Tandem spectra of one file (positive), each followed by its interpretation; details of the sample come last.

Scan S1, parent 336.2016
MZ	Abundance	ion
55.055	166	C4H7+
69.034	64	C4H5O+
73.065	94	C4H9O+
83.049	525	C5H7O+
87.044	66	C4H7O2+
101.060	404	C5H9O2+
115.075	1000	C6H11O2+
116.079	26
119.070	30
133.086	110	C6H13O3+
169.086	60	C9H13O3+
183.102	25
187.097	53	C9H15O4+
215.128	74	C11H19O4+
233.138	38
Assignment: Likely formula C15H26O7 ([M+NH4]+, ion C15H30NO7+). Estimated probability 1.00. It comes off at 3.2 min.

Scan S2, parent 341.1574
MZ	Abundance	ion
127.037	42	C4H8NaO3+
223.094	10
227.089	267	C9H16NaO5+
228.093	11
237.110	458	C11H18NaO4+
238.113	25
341.158	1000	C15H26NaO7+ (precursor)
Assignment: The ion is C15H26NaO7+. Estimated probability 0.95. It comes off at 3.2 min.

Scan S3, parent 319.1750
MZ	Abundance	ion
55.055	273	C4H7+
69.034	85	C4H5O+
73.065	152	C4H9O+
83.049	599	C5H7O+
84.053	22
87.044	82	C4H7O2+
101.060	410	C5H9O2+
115.075	1000	C6H11O2+
116.079	37
119.070	21
133.086	75	C6H13O3+
169.086	26
Assignment: Likely formula C15H26O7 ([M+H]+, ion C15H27O7+). Estimated probability 0.99. It comes off at 3.2 min.

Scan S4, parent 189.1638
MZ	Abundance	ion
55.055	19	C4H7+
56.965	78
57.070	12
67.055	57	C5H7+
69.070	35	C5H9+
79.055	62	C6H7+
81.070	132	C6H9+
83.049	19
83.086	11
91.054	100	C7H7+ loss of C7H14
93.070	101	C7H9+ loss of C7H12
95.086	198	C7H11+ loss of C7H10
105.070	102	C8H9+ loss of C6H12
107.061	11
107.086	200	C8H11+ loss of C6H10
109.101	69	C8H13+ loss of C6H8
119.086	201	C9H11+ loss of C5H10
121.101	161	C9H13+ loss of C5H8
130.047	11
133.065	19
133.101	312	C10H13+ loss of C4H8
137.054	70
146.059	129
147.117	192	C11H15+ loss of C3H6
155.065	55
157.088	22
161.133	92	C12H17+ loss of C2H4
189.164	1000	C14H21+ (precursor)
Assignment: The ion is C14H21+. Estimated probability 1.00. It comes off at 3.2 min.

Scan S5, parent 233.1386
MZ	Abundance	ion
55.055	723	C4H7+
69.071	158	C5H9+
72.045	107
73.065	332	C4H9O+
79.055	45	C6H7+
81.070	49	C6H9+
83.049	281	C5H7O+
93.070	53	C7H9+
95.049	178	C6H7O+
95.086	48	C7H11+
97.102	45	C7H13+
101.060	640	C5H9O2+
105.070	50	C8H9+
115.076	1000	C6H11O2+
121.065	106	C8H9O+
121.102	65	C9H13+
133.066	173	C9H9O+
133.087	121	C6H13O3+
133.101	50	C10H13+
145.102	49
149.060	422	C9H9O2+ loss of C2H12O3
159.117	49
173.098	44
173.133	47
187.150	55
205.123	311
215.144	56
217.145	56
Assignment: Likely formula C11H20O5 ([M+H]+, ion C11H21O5+). Estimated probability 0.94. It comes off at 3.2 min.
Possible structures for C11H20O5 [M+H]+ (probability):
  5-(6-hydroxyhexanoyloxy)pentanoic acid, O=C(O)CCCCOC(=O)CCCCCO: 0.07
  O=C(O)CCCCCOC(=O)CCCCO (in silico): 0.05
  not listed: 0.88

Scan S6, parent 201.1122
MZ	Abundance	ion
55.055	461	C4H7+
59.050	637	C3H7O+
69.034	188
69.070	46
73.065	44	C4H9O+
81.070	62	C6H9+
83.049	1000	C5H7O+
87.044	29	C4H7O2+
95.086	35
101.060	661	C5H9O2+
115.076	60	C6H11O2+ loss of C4H6O2
119.070	38	C5H11O3+ loss of C5H6O
128.143	44
128.951	51
131.974	45
146.961	40
149.985	34
Assignment: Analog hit: Ethylene glycol diglycidyl ether | C(COCC1CO1)OCC1CO1 | [M+H]+ | delta +26.0157 | +C2H2. Likely C10H16O4, observed as [M+H]+. Treat the relationship as a lead only. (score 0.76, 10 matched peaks). It comes off at 3.2 min.

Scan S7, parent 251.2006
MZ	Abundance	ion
55.055	116	C4H7+
67.055	540	C5H7+
69.070	214	C5H9+
79.054	174	C6H7+
81.070	818	C6H9+
83.086	227	C6H11+
93.070	379	C7H9+
95.086	1000	C7H11+
97.065	120	C6H9O+
105.070	112	C8H9+
107.086	289	C8H11+
109.101	724	C8H13+
111.081	107	C7H11O+
119.086	173	C9H11+
121.101	381	C9H13+
123.117	265	C9H15+
131.086	126	C10H11+
133.101	218	C10H13+
135.117	216	C10H15+
137.097	99	C9H13O+
145.102	158
147.117	160	C11H15+
149.133	107	C11H17+
159.117	130
173.133	125	C13H17+ loss of C3H10O2
215.180	199	C16H23+ loss of 2 H2O
233.190	329	C16H25O+ loss of H2O
251.202	963	C16H27O2+ (precursor)
Assignment: The ion is C16H27O2+. Estimated probability 1.00. It comes off at 3.3 min.

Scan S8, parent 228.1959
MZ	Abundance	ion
55.055	210	C4H7+
67.055	332	C5H7+
69.070	210	C5H9+
81.070	458	C6H9+
83.086	438	C6H11+
91.054	73	C7H7+
93.070	133	C7H9+
95.086	1000	C7H11+
97.065	105	C6H9O+
97.101	298	C7H13+
105.070	72	C8H9+
107.086	111	C8H11+
109.101	707	C8H13+
111.081	113	C7H11O+
119.086	186	C9H11+
121.101	71	C9H13+
123.117	98	C9H15+
133.101	220	C10H13+ loss of C3H13NO2
137.096	85
144.045	83
147.117	112	C11H15+ loss of C2H11NO2
149.133	85	C11H17+ loss of C2H9NO2
151.148	117	C11H19+ loss of C2H7NO2
175.148	649	C13H19+ loss of 2 H2O + NH3
193.122	72
193.159	247	C13H21O+ loss of H2O + NH3
212.066	124
228.197	117	C13H26NO2+ (precursor)
Assignment: The ion is C13H26NO2+. Class: Fatty Acyls. Estimated probability 1.00. It comes off at 3.3 min.

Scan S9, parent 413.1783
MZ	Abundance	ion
59.050	36	C3H7O+
79.054	11	C6H7+
81.070	12	C6H9+
87.044	23	C4H7O2+
89.059	12	C4H9O2+
93.070	14	C7H9+
95.086	12	C7H11+
101.060	40	C5H9O2+
107.086	12	C8H11+
119.086	17	C9H11+
121.101	16	C9H13+
123.080	12	C8H11O+
123.117	17	C9H15+
125.096	13	C8H13O+
133.065	11	C9H9O+
133.101	20	C10H13+
147.117	13	C11H15+
159.117	13	C12H15+
195.063	12	C8H12NaO4+
209.079	94	C9H14NaO4+
213.074	178	C8H14NaO5+
223.094	173	C10H16NaO4+
227.089	55	C9H16NaO5+
295.115	62	C13H20NaO6+
299.108	14
309.131	213	C14H22NaO6+
313.126	144	C13H22NaO7+
413.178	1000	C18H30NaO9+ (precursor)
Assignment: Likely formula C18H30O9 ([M+Na]+, ion C18H30NaO9+). Estimated probability 0.96. It comes off at 3.3 min.
Possible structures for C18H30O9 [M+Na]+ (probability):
  CCOC(=O)CC(C)OC(=O)CC(C)OC(=O)CC(C)OC(=O)CC(C)O (in silico): 0.19
  not listed: 0.81

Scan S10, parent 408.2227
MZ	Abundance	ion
55.055	53	C4H7+
59.050	200	C3H7O+
69.034	1000	C4H5O+
70.037	22
83.049	460	C5H7O+
87.044	369	C4H7O2+
101.060	682	C5H9O2+
105.055	56	C4H9O3+
115.076	80	C6H11O2+
119.070	158	C5H11O3+
155.070	139	C8H11O3+
169.086	164	C9H13O3+
173.081	80	C8H13O4+
187.097	120	C9H15O4+
201.112	99	C10H17O4+
219.123	65	C10H19O5+
273.133	41	C13H21O6+
305.159	35
Assignment: Likely formula C18H30O9 ([M+NH4]+, ion C18H34NO9+). Class: Carboxylic acids and derivatives. Estimated probability 0.98. It comes off at 3.3 min.

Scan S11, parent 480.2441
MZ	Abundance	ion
59.050	261	C3H7O+
69.034	322	C4H5O+
87.044	384	C4H7O2+
101.060	1000	C5H9O2+
102.063	26
119.070	50	C5H11O3+
155.070	67	C8H11O3+
173.081	68	C8H13O4+
187.097	337	C9H15O4+
273.133	72	C13H21O6+
Assignment: Likely formula C21H34O11 ([M+NH4]+, ion C21H38NO11+). Class: Carboxylic acids and derivatives. Estimated probability 0.99. It comes off at 3.3 min.
Possible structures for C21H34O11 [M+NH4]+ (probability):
  COC(=O)CC(C)OC(=O)CC(C)OC(=O)CC(C)OC(=O)CC(C)OC(=O)CC(C)O (in silico): 0.12
  COC(C)CC(=O)OC(C)CC(=O)OC(C)CC(=O)OC(C)CC(=O)OC(C)CC(=O)O (in silico): 0.05
  not listed: 0.83

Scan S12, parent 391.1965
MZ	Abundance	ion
55.055	51	C4H7+
59.050	120	C3H7O+
69.034	1000	C4H5O+
83.049	452	C5H7O+
87.044	249	C4H7O2+
101.060	425	C5H9O2+
105.055	37
115.076	68	C6H11O2+
119.070	138	C5H11O3+
149.024	69	C8H5O3+
155.071	110	C8H11O3+
169.086	110	C9H13O3+
173.081	54	C8H13O4+
187.097	46	C9H15O4+
201.112	33
205.108	25
219.123	22
Assignment: Likely formula C18H30O9 ([M+H]+, ion C18H31O9+). Estimated probability 0.97. It comes off at 3.3 min.

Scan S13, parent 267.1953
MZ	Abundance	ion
55.055	83	C4H7+
57.034	139	C3H5O+
67.055	167	C5H7+
69.070	121	C5H9+
71.050	209	C4H7O+
79.055	141	C6H7+
81.070	318	C6H9+
83.086	88	C6H11+
91.054	83	C7H7+
93.070	245	C7H9+
95.049	107	C6H7O+
95.086	247	C7H11+
97.065	72	C6H9O+
105.070	84	C8H9+
107.086	222	C8H11+
109.065	370	C7H9O+
109.101	101	C8H13+
111.081	151	C7H11O+
119.086	134	C9H11+
121.101	181	C9H13+
123.081	294	C8H11O+
133.101	116	C10H13+
135.117	77	C10H15+
147.117	89	C11H15+
193.159	76	C13H21O+ loss of C3H6O2
249.185	1000	C16H25O2+ loss of H2O
250.188	85
267.196	905	C16H27O3+ (precursor)
Assignment: The ion is C16H27O3+. Estimated probability 1.00. It comes off at 3.3 min.

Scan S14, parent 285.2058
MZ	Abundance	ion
55.055	57	C4H7+
57.070	57	C4H9+
67.055	65	C5H7+
69.070	89	C5H9+
71.049	123	C4H7O+
79.055	68	C6H7+
81.070	166	C6H9+
83.086	63	C6H11+
85.065	59	C5H9O+
91.054	67	C7H7+
93.070	119	C7H9+
95.086	166	C7H11+
105.070	78	C8H9+
107.086	72	C8H11+
109.065	111	C7H9O+
109.101	74	C8H13+
119.086	70	C9H11+
121.101	114	C9H13+
122.096	68
123.081	176	C8H11O+
127.076	55
133.102	77	C10H13+
135.117	63	C10H15+
137.096	90	C9H13O+
240.138	85
249.185	703	C16H25O2+ loss of 2 H2O
267.196	1000	C16H27O3+ loss of H2O
268.199	68
Assignment: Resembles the [M+H-H2O]+ spectrum of FA 18:2;O3 (m/z 311.2217); the precursor differs by -C2H2. That gives C16H29O4+. The link is tentative. It comes off at 3.3 min.

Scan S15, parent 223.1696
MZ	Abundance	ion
67.055	379	C5H7+
73.029	279	C3H5O2+
79.055	145	C6H7+
81.070	590	C6H9+
83.086	119	C6H11+
89.060	146
93.070	167	C7H9+
95.086	1000	C7H11+
107.086	222	C8H11+
109.101	507	C8H13+
113.964	419
121.102	271	C9H13+
123.081	119	C8H11O+
131.086	121
131.975	165
141.959	316
145.101	119	C11H13+ loss of C3H10O2
155.975	334
156.983	133
159.969	280
163.149	144	C12H19+ loss of C2H4O2
171.086	256
177.957	195
180.091	118
187.148	254	C14H19+ loss of 2 H2O
200.973	247
205.159	174	C14H21O+ loss of H2O
223.170	311	C14H23O2+ (precursor)
Assignment: The ion is C14H23O2+. Estimated probability 1.00. It comes off at 3.4 min.

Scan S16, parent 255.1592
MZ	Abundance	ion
57.070	89	C4H9+
83.086	22
95.086	55	C7H11+
107.086	24
109.101	186	C8H13+
111.081	28
123.117	21
125.096	42	C8H13O+
135.081	36
137.096	65	C9H13O+
139.076	125	C8H11O2+
149.133	114	C11H17+
151.112	21
151.148	120	C11H19+
153.091	29
167.143	85	C11H19O+ loss of C3H4O3
175.148	23
191.143	41	C13H19O+ loss of CH2O2 + H2O
193.159	37
195.138	1000	C12H19O2+ loss of C2H4O2
196.142	56
255.159	93	C14H23O4+ (precursor)
Assignment: The ion is C14H23O4+. Estimated probability 0.99. It comes off at 3.4 min.

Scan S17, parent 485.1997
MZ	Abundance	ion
59.050	39	C3H7O+
69.034	38	C4H5O+
87.044	26	C4H7O2+
101.060	55	C5H9O2+
119.086	8
127.037	10
140.069	9
195.063	142	C8H12NaO4+
209.079	151	C9H14NaO4+
213.073	55	C8H14NaO5+
214.075	8
281.100	110	C12H18NaO6+
295.115	129	C13H20NaO6+
299.110	373	C12H20NaO7+
300.113	16
381.153	218
385.147	130	C16H26NaO9+
485.200	1000	C21H34NaO11+ (precursor)
Assignment: Likely formula C21H34O11 ([M+Na]+, ion C21H34NaO11+). Class: Carboxylic acids and derivatives. Estimated probability 0.98. It comes off at 3.4 min.
Possible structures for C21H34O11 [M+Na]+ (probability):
  COC(=O)CC(C)OC(=O)CC(C)OC(=O)CC(C)OC(=O)CC(C)OC(=O)CC(C)O (in silico): 0.23
  not listed: 0.77

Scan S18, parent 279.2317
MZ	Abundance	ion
55.055	77	C4H7+
67.055	707	C5H7+
69.070	115	C5H9+
79.054	100	C6H7+
81.070	1000	C6H9+
83.086	174	C6H11+
91.054	68	C7H7+
93.070	138	C7H9+
95.086	976	C7H11+
97.065	77	C6H9O+
97.101	113	C7H13+
105.070	75	C8H9+
107.086	120	C8H11+
109.101	539	C8H13+
119.086	107	C9H11+
121.101	214	C9H13+
123.117	252	C9H15+
131.086	62	C10H11+
133.101	108	C10H13+
135.117	134	C10H15+
137.133	102	C10H17+
147.117	133	C11H15+
161.133	132	C12H17+
165.127	75	C11H17O+
179.143	79	C12H19O+
243.212	65	C18H27+ loss of 2 H2O
261.221	136	C18H29O+ loss of H2O
279.232	262	C18H31O2+ (precursor)
Assignment: The ion is C18H31O2+. Class: Fatty Acyls. Possibly formed in the source. Estimated probability 1.00. It comes off at 3.4 min.

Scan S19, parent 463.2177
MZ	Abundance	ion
59.050	34
69.034	1000	C4H5O+
87.044	162	C4H7O2+
101.060	73	C5H9O2+
119.070	67	C5H11O3+
155.070	224	C8H11O3+
173.081	62	C8H13O4+
205.107	37
259.118	22
Assignment: The ion is C21H35O11+. Class: Carboxylic acids and derivatives. Estimated probability 0.99. It comes off at 3.4 min.

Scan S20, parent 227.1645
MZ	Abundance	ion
55.055	485	C4H7+
57.070	265	C4H9+
67.055	437	C5H7+
69.070	576	C5H9+
71.049	575	C4H7O+
79.054	276	C6H7+
81.070	970	C6H9+
83.086	1000	C6H11+
85.065	124	C5H9O+
91.054	121	C7H7+
93.070	582	C7H9+
95.086	908	C7H11+
97.065	346	C6H9O+
97.101	628	C7H13+
107.086	783	C8H11+
109.101	197	C8H13+
111.081	312	C7H11O+
121.101	648	C9H13+
125.096	249	C8H13O+
131.086	261	C10H11+ loss of C3H12O3
135.117	562	C10H15+ loss of C3H8O3
145.101	183	C11H13+ loss of C2H10O3
149.133	139	C11H17+ loss of C2H6O3
163.112	529	C11H15O+ loss of C2H8O2
163.148	724	C12H19+ loss of CH2O2 + H2O
173.133	260	C13H17+ loss of 3 H2O
181.123	124	C11H17O2+ loss of C2H6O
181.159	185	C12H21O+ loss of CH2O2
Assignment: The ion is C13H23O3+. Estimated probability 1.00. It comes off at 3.4 min.

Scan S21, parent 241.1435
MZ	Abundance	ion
67.055	45	C5H7+
69.034	37
69.070	36
79.054	74	C6H7+
81.070	88	C6H9+
83.086	51	C6H11+
93.070	131	C7H9+
95.086	228	C7H11+
99.044	29
105.070	33
107.049	51	C7H7O+
107.086	139	C8H11+
109.101	36
117.070	34
119.086	73	C9H11+
121.065	30
121.101	113	C9H13+
125.060	26
135.117	415	C10H15+
145.101	212	C11H13+ loss of C2H8O4
163.112	679	C11H15O+ loss of C2H6O3
164.115	35
177.165	35
181.123	146	C11H17O2+ loss of C2H4O2
209.117	42	C12H17O3+ loss of CH4O
223.170	40
227.128	1000	C12H19O4+ loss of CH2
228.131	60
Assignment: Likely formula C13H20O4 ([M+H]+, ion C13H21O4+). Estimated probability 0.99. It comes off at 3.4 min.

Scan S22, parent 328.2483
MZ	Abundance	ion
67.055	380	C5H7+
69.071	322	C5H9+
79.055	243	C6H7+
81.070	730	C6H9+
83.086	236	C6H11+
89.060	402
91.055	220	C7H7+
93.070	515	C7H9+
95.086	780	C7H11+
107.086	421	C8H11+
109.101	510	C8H13+
111.081	206	C7H11O+
121.101	499	C9H13+
123.080	1000	C8H11O+
125.097	264	C8H13O+
133.087	212
133.102	329	C10H13+
135.117	398	C10H15+
137.096	324	C9H13O+
145.102	222	C11H13+
147.118	210	C11H15+
151.076	203	C9H11O2+
151.112	369	C10H15O+
263.203	202
273.185	428
291.195	797
292.198	369
309.207	295
Assignment: Likely formula C18H30O4 ([M+NH4]+, ion C18H34NO4+). Estimated probability 0.97. It comes off at 3.4 min.

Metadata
Source given for the study: environmental samples
Acquired on: Q Exactive
Preparation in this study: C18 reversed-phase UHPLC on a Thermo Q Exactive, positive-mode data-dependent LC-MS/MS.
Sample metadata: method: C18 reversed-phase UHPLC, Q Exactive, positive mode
Title: EMP 500 Metabolomics
Tags: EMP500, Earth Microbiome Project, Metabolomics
